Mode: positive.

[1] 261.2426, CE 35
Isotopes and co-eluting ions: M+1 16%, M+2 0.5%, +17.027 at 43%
57.0702,369 [C4H9+];
59.0495,999 [C3H7O+];
71.0859,268 [C5H11+ loss of C10H22O3];
85.1016,164 [C6H13+ loss of C9H20O3];
103.0758,364 [C5H11O2+ loss of C10H22O];
112.8962,166
Annotation?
Likely formula C15H32O3 ([M+H]+, ion C15H33O3+). Class: Organooxygen compounds. Retention time: 699 s.
Candidates for C15H32O3 [M+H]+, with the chance of each: 1-[2-(2-methoxyethoxy)ethoxy]decane, CCCCCCCCCCOCCOCCOC 45%; something else 55%

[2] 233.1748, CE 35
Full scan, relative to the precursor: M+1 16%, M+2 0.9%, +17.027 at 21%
57.0338,999 [C3H5O+ loss of C9H20O3];
59.0495,365 [C3H7O+ loss of C9H18O3];
60.9248,63;
94.9037,70;
103.0409,71;
181.1748,73
Which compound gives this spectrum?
Composition C12H25O4+; not identified further. Retention time: 699 s.
Candidates for C12H24O4 [M+H]+, with the chance of each: 3-[3-(3-prop-2-enoxypropoxy)propoxy]propan-1-ol, C=CCOCCCOCCCOCCCO 20%; 2,3-dibutoxy-1,4-dioxane, CCCCOC1OCCOC1OCCCC 8%; CC=COC(C)COCC(C)OCC(C)O (in silico) 3%; something else 69%

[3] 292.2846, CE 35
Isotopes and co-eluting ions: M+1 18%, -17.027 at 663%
57.0702,430 [C4H9+];
59.0495,999 [C3H7O+];
71.0859,434 [C5H11+];
85.1016,394 [C6H13+];
117.0914,116 [C6H13O2+ loss of C10H25NO];
135.1021,64 [C6H15O3+ loss of C10H23N]
What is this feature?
Likely formula C16H34O3 ([M+NH4]+, ion C16H38NO3+). Retention time: 699 s.

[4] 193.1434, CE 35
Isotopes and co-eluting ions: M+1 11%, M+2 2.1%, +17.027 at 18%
57.0337,59 [C3H5O+ loss of C6H16O3];
59.0495,999 [C3H7O+ loss of C6H14O3]
Identity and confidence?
Composition C9H21O4+; not identified further. Retention time: 700 s.
Candidates for C9H20O4 [M+H]+, with the chance of each: 2-[2-(2-hydroxypropoxy)propoxy]propan-1-ol, CC(O)COC(C)COC(C)CO 26%; CC(CO)OCCCOCCCO (in silico) 4%; CCOCCC(OCC)OCCO (in silico) 3%; something else 67%

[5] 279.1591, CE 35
57.0702,245 [C4H9+];
59.0495,373 [C3H7O+];
71.0858,86 [C5H11+];
85.1014,50 [C6H13+ loss of C10H10O4];
103.0759,221 [C5H11O2+ loss of C11H12O2];
104.0791,41;
121.0863,43 [C5H13O3+ loss of C11H10O];
149.0238,999 [C8H5O3+ loss of C8H18O];
201.0468,52;
219.0573,143
Which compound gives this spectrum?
Composition C16H23O4+; not identified further. Retention time: 701 s.
Candidates for C16H22O4 [M+H]+, with the chance of each: Diisobutyl phthalate, CC(C)COC(=O)c1ccccc1C(=O)OCC(C)C 16%; Octyl hydrogen phthalate, CCCCCCCCOC(=O)c1ccccc1C(=O)O 7%; Dibutyl phthalate, CCCCOC(=O)c1ccccc1C(=O)OCCCC 5%; something else 72%

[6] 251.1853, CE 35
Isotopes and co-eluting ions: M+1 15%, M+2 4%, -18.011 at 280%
57.0337,205 [C3H5O+ loss of C9H22O4];
59.0495,999 [C3H7O+ loss of C9H20O4];
62.0303,54;
69.8886,54;
94.9301,67;
103.1360,65;
110.0712,58;
117.0097,63;
117.0911,58 [C6H13O2+ loss of C6H14O3];
161.1323,53 [C12H17+ loss of H10O5];
176.8756,147
Identity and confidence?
Composition C12H27O5+; not identified further. This ion alone may not settle the call. Retention time: 701 s.

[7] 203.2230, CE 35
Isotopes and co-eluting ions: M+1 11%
50.9909,67;
58.0654,193 [C3H8N+ loss of C7H19N3];
68.9916,86;
72.0810,80 [C4H10N+ loss of C6H17N3];
84.0812,556 [C5H10N+ loss of C5H17N3];
112.1125,999;
129.1391,509 [C7H17N2+ loss of C3H10N2];
157.9496,76;
161.9606,72;
203.2232,103 [C10H27N4+ precursor]
Which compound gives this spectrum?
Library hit: Spermine; C10H26N4; [M+H]+; NCCCNCCCCNCCCN. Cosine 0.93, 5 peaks. Retention time: 702 s.

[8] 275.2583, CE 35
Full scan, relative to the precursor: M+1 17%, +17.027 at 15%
57.0702,281 [C4H9+];
59.0495,999 [C3H7O+];
69.0701,55 [C5H9+];
71.0859,620 [C5H11+];
85.1016,519 [C6H13+ loss of C10H22O3];
117.0915,60 [C6H13O2+ loss of C10H22O]
Which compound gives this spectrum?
Likely formula C16H34O3 ([M+H]+, ion C16H35O3+). Retention time: 704 s.
Candidates for C16H34O3 [M+H]+, with the chance of each: 1-(1-decoxypropan-2-yloxy)propan-2-ol, CCCCCCCCCCOCC(C)OCC(C)O 11%; CC(C)CCCC(C)CCOCC(C)OCC(C)O (in silico) 8%; something else 81%

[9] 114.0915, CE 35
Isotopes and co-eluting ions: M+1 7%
55.0180,17 [C3H3O+ loss of C3H9N];
55.0546,42 [C4H7+ loss of C2H5NO];
67.0545,19 [C5H7+ loss of CH5NO];
68.0498,12 [C4H6N+ loss of C2H6O];
69.0703,122 [C5H9+ loss of CH3NO];
72.0809,16 [C4H10N+ loss of C2H2O];
77.0388,11;
79.0546,140 [C6H7+ loss of H2O + NH3];
81.0577,6;
86.0967,16 [C5H12N+ loss of CO];
95.0494,18;
96.0812,73 [C6H10N+ loss of H2O];
97.0652,33 [C6H9O+ loss of NH3];
114.0918,999 [C6H12NO+ precursor]
What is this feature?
Composition C6H12NO+; not identified further. Retention time: 704 s.

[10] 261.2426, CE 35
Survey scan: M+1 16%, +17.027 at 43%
57.0702,395 [C4H9+];
59.0495,999 [C3H7O+];
71.0859,279 [C5H11+ loss of C10H22O3];
85.1016,189 [C6H13+ loss of C9H20O3];
103.0758,315 [C5H11O2+ loss of C10H22O];
112.8962,166
What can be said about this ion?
Likely formula C15H32O3 ([M+H]+, ion C15H33O3+). Retention time: 704 s.
Candidates for C15H32O3 [M+H]+, with the chance of each: 1-[2-(2-methoxyethoxy)ethoxy]decane, CCCCCCCCCCOCCOCCOC 45%; something else 55%

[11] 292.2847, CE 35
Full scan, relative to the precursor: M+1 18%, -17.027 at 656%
57.0702,443 [C4H9+];
59.0495,999 [C3H7O+];
71.0859,473 [C5H11+];
85.1016,363 [C6H13+];
117.0915,141 [C6H13O2+ loss of C10H25NO];
135.1021,83 [C6H15O3+ loss of C10H23N]
What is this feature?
Likely formula C16H34O3 ([M+NH4]+, ion C16H38NO3+). Retention time: 705 s.

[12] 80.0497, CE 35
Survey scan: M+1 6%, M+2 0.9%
51.0231,8 [C4H3+ loss of CH3N];
53.0389,72 [C4H5+ loss of HCN];
57.0096,7;
63.9036,8;
63.9641,9;
63.9980,10;
80.0499,999 [C5H6N+ precursor]
Which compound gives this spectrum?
Composition C5H6N+; not identified further. Retention time: 705 s.

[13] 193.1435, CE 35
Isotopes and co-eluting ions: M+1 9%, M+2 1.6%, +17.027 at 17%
57.0337,48 [C3H5O+ loss of C6H16O3];
59.0495,999 [C3H7O+ loss of C6H14O3]
What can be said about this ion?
Composition C9H21O4+; not identified further. Retention time: 705 s.
Candidates for C9H20O4 [M+H]+, with the chance of each: 2-[2-(2-hydroxypropoxy)propoxy]propan-1-ol, CC(O)COC(C)COC(C)CO 26%; 3-[3-(3-hydroxypropoxy)propoxy]propan-1-ol, OCCCOCCCOCCCO 11%; CC(CO)OCCCOCCCO (in silico) 4%; something else 59%

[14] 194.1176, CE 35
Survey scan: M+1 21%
56.0570,166;
58.0653,352 [C3H8N+ loss of C8H8O2];
58.9917,141;
59.0494,511 [C3H7O+ loss of C8H9NO];
60.0526,186;
85.0809,157;
101.1180,150;
107.0494,480 [C7H7O+ loss of C4H9NO];
117.0721,151;
135.0445,999 [C8H7O2+ loss of C3H9N];
149.0599,149 [C9H9O2+ loss of C2H7N];
175.0002,152;
194.1177,791 [C11H16NO2+ precursor]
Best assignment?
Composition C11H16NO2+; not identified further. Retention time: 705 s.
Candidates for C11H16NO2 [M]+, with the chance of each: (4-carboxyphenyl)methyl-trimethylazanium, C[N+](C)(C)Cc1ccc(C(=O)O)cc1 33%; something else 67%

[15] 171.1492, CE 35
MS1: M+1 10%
55.0545,326 [C4H7+ loss of C5H12N2O];
72.0448,999 [C3H6NO+ loss of C6H13N];
89.0712,591 [C3H9N2O+ loss of C6H10];
94.9299,338;
96.9221,220;
123.0178,150;
125.0937,159;
168.9047,145;
171.1496,650 [C9H19N2O+ precursor]
Identity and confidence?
Likely formula C9H18N2O ([M+H]+, ion C9H19N2O+). Retention time: 708 s.
Candidates for C9H18N2O [M+H]+, with the chance of each: 3-Cyclohexyl-1,1-dimethylurea, CN(C)C(=O)NC1CCCCC1 32%; N,N,4,4,6-pentamethyl-5,6-dihydro-1,3-oxazin-2-amine, CC1CC(C)(C)N=C(N(C)C)O1 4%; something else 64%

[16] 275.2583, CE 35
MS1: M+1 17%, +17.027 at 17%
57.0702,305 [C4H9+];
59.0495,999 [C3H7O+];
69.0700,55 [C5H9+];
71.0859,682 [C5H11+];
85.1016,517 [C6H13+ loss of C10H22O3];
117.0914,58 [C6H13O2+ loss of C10H22O]
Best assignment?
Likely formula C16H34O3 ([M+H]+, ion C16H35O3+). Retention time: 709 s.
Candidates for C16H34O3 [M+H]+, with the chance of each: 1-(1-decoxypropan-2-yloxy)propan-2-ol, CCCCCCCCCCOCC(C)OCC(C)O 11%; CC(C)CCCC(C)CCOCC(C)OCC(C)O (in silico) 8%; something else 81%

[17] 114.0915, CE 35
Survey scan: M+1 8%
55.0182,24 [C3H3O+ loss of C3H9N];
55.0546,49 [C4H7+ loss of C2H5NO];
65.0388,5 [C5H5+ loss of CH7NO];
67.0544,16 [C5H7+ loss of CH5NO];
68.0497,12 [C4H6N+ loss of C2H6O];
69.0703,128 [C5H9+ loss of CH3NO];
70.0652,9 [C4H8N+ loss of C2H4O];
72.0809,9 [C4H10N+ loss of C2H2O];
77.0388,7;
79.0546,128 [C6H7+ loss of H2O + NH3];
86.0966,7 [C5H12N+ loss of CO];
95.0493,9;
96.0812,68 [C6H10N+ loss of H2O];
97.0652,26 [C6H9O+ loss of NH3];
114.0918,999 [C6H12NO+ precursor]
What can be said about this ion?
Composition C6H12NO+; not identified further. Retention time: 710 s.

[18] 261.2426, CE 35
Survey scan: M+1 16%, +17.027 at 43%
57.0702,385 [C4H9+];
59.0495,999 [C3H7O+];
71.0859,282 [C5H11+ loss of C10H22O3];
85.1016,182 [C6H13+ loss of C9H20O3];
103.0758,330 [C5H11O2+ loss of C10H22O];
112.8962,155
Best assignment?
Likely formula C15H32O3 ([M+H]+, ion C15H33O3+). Retention time: 710 s.
Candidates for C15H32O3 [M+H]+, with the chance of each: 1-[2-(2-methoxyethoxy)ethoxy]decane, CCCCCCCCCCOCCOCCOC 45%; something else 55%

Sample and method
Species: Vibrio cholerae
Instrument: Thermo Fusion Orbitrap
Study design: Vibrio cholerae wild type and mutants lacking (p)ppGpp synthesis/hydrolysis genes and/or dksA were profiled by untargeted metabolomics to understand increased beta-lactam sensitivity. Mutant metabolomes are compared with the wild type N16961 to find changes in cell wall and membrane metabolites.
Method: hilic pos
Strain: N16961 background
Material: bacterial cells
Project: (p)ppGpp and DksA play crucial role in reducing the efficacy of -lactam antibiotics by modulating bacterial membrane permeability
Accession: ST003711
